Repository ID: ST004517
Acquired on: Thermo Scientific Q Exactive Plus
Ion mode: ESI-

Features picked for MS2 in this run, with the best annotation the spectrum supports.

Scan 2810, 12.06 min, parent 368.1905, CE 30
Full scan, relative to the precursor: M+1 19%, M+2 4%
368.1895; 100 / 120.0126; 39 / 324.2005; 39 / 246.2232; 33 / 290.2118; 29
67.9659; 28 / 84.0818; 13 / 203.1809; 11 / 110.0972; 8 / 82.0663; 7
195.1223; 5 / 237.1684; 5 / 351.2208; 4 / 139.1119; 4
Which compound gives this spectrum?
Likely formula C19H31NO4S ([M-H]-, ion C19H30NO4S-). (p = 0.94).
Peak formulas, by exact mass: 82.0663: C5H8N-; 84.0818: C5H10N-; 110.0972: C7H12N-; 120.0126: C3H6NO2S-; 139.1119: C9H15O-; 203.1809: C15H23-; 237.1684: C15H25S-; 246.2232: C17H28N-; 290.2118: C18H28NO2- (CH2O2S lost); 324.2005: C18H30NO2S- (CO2 lost); 368.1895: precursor
Candidates for C19H31NO4S [M-H]-, with the chance of each: CC(=CCCC(C)=CCNC(CS)C(=O)O)CCC=C(C)CC(=O)O: 0.18; not listed: 0.82

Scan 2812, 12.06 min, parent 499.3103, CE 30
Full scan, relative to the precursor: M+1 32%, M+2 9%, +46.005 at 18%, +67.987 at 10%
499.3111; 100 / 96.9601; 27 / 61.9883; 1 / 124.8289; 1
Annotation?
Likely formula C27H48O6S ([M-H]-, ion C27H47O6S-). Class: Steroids and steroid derivatives. (p = 0.96).
Peak formulas, by exact mass: 96.9601: HO4S-; 499.3111: precursor
Candidates for C27H48O6S [M-H]-, with the chance of each: CC(C)CCCC(C)C1CCC2C3CC(O)C4(O)CC(OS(=O)(=O)O)CCC4(C)C3CCC12C: 0.18; CC(C)C(CCC(C)C1CCC2C3C(O)CC4CC(O)CCC4(C)C3CCC12C)OS(=O)(=O)O: 0.11; CC(CCC(O)(OS(=O)(=O)O)C(C)C)C1CCC2C3C(O)CC4CCCCC4(C)C3CCC12C: 0.06; not listed: 0.65

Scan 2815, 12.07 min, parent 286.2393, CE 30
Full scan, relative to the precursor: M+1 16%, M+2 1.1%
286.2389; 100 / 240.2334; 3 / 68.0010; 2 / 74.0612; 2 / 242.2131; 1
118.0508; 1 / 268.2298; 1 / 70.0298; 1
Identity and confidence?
Ion formula C16H32NO3-; adduct and structure open. Class: Carboxylic acids and derivatives. (p = 1.00).
Peak formulas, by exact mass: 70.0298: C3H4NO-; 74.0612: C3H8NO-; 118.0508: C4H8NO3-; 240.2334: C15H30NO- (CH2O2 lost); 242.2131: C14H28NO2- (C2H4O lost); 286.2389: precursor

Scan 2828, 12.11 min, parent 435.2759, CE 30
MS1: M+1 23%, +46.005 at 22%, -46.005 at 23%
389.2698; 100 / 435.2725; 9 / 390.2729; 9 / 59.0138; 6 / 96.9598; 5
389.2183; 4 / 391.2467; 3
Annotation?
Ion formula C25H39O6-; adduct and structure open. Class: Steroids and steroid derivatives. (p = 1.00).
Peak formulas, by exact mass: 59.0138: C2H3O2-; 389.2698: C24H37O4- (CH2O2 lost); 435.2725: precursor

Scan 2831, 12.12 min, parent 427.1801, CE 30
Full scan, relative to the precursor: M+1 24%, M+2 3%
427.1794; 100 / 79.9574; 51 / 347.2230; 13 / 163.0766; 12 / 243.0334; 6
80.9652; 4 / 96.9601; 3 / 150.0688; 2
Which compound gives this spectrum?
Likely formula C21H32O7S ([M-H]-, ion C21H31O7S-). (p = 0.98).
Peak formulas, by exact mass: 80.9652: HO3S-; 96.9601: HO4S-; 163.0766: C10H11O2-; 243.0334: C10H11O5S-; 347.2230: C21H31O4- (SO3 lost); 427.1794: precursor
Candidates for C21H32O7S [M-H]-, with the chance of each: Cc1c(C)c2c(c(C)c1OS(=O)(=O)O)CCC(C)(CCCC(C)CCC(=O)O)O2 (in silico): 0.19; not listed: 0.81

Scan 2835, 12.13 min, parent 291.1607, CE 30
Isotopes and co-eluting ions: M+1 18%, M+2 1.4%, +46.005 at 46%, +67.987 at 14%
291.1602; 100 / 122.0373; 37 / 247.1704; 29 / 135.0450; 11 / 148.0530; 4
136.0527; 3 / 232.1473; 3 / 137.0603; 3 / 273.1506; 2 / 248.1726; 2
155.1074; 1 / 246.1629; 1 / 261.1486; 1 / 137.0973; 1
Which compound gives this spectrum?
Likely formula C17H24O4 ([M-H]-, ion C17H23O4-). (p = 0.99).
Peak formulas, by exact mass: 122.0373: C7H6O2-•; 135.0450: C8H7O2-; 137.0603: C8H9O2-; 148.0530: C9H8O2-•; 247.1704: C16H23O2- (CO2 lost); 291.1602: precursor
Candidates for C17H24O4 [M-H]-, with the chance of each: Cc1cc(O)cc2c1OC(C)(CCCC(C)C(=O)O)CC2: 0.49; CCC(CC1(C)CCc2cc(O)c(C)c(C)c2O1)C(=O)O: 0.04; not listed: 0.47

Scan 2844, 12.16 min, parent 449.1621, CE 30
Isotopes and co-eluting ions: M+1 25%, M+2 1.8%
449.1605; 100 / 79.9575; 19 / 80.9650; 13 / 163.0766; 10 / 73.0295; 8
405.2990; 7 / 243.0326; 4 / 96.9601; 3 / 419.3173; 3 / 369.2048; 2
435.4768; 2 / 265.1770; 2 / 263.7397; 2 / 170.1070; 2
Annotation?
Likely formula C21H32O7S ([M+Na-2H]-, ion C21H30NaO7S-). This ion alone may not settle the call. (p = 0.91).
Peak formulas, by exact mass: 73.0295: C3H5O2-; 80.9650: HO3S-; 96.9601: HO4S-; 163.0766: C10H11O2-; 243.0326: C10H11O5S-; 369.2048: C21H30NaO4- (SO3 lost); 449.1605: precursor

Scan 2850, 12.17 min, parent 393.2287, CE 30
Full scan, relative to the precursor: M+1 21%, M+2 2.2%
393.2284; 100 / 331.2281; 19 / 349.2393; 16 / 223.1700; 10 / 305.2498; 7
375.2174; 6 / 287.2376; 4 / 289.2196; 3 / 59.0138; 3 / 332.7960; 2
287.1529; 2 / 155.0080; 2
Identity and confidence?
Likely formula C22H34O6 ([M-H]-, ion C22H33O6-). (p = 0.97).
Peak formulas, by exact mass: 59.0138: C2H3O2-; 223.1700: C14H23O2-; 287.2376: C20H31O-; 331.2281: C21H31O3- (CH2O3 lost); 349.2393: C21H33O4- (CO2 lost); 375.2174: C22H31O5- (H2O lost); 393.2284: precursor
Candidates for C22H34O6 [M-H]-, with the chance of each: CC(=CCCC(C)CCC(=O)O)CCC=C(CCC=C(C)CC(=O)O)C(=O)O: 0.11; not listed: 0.89
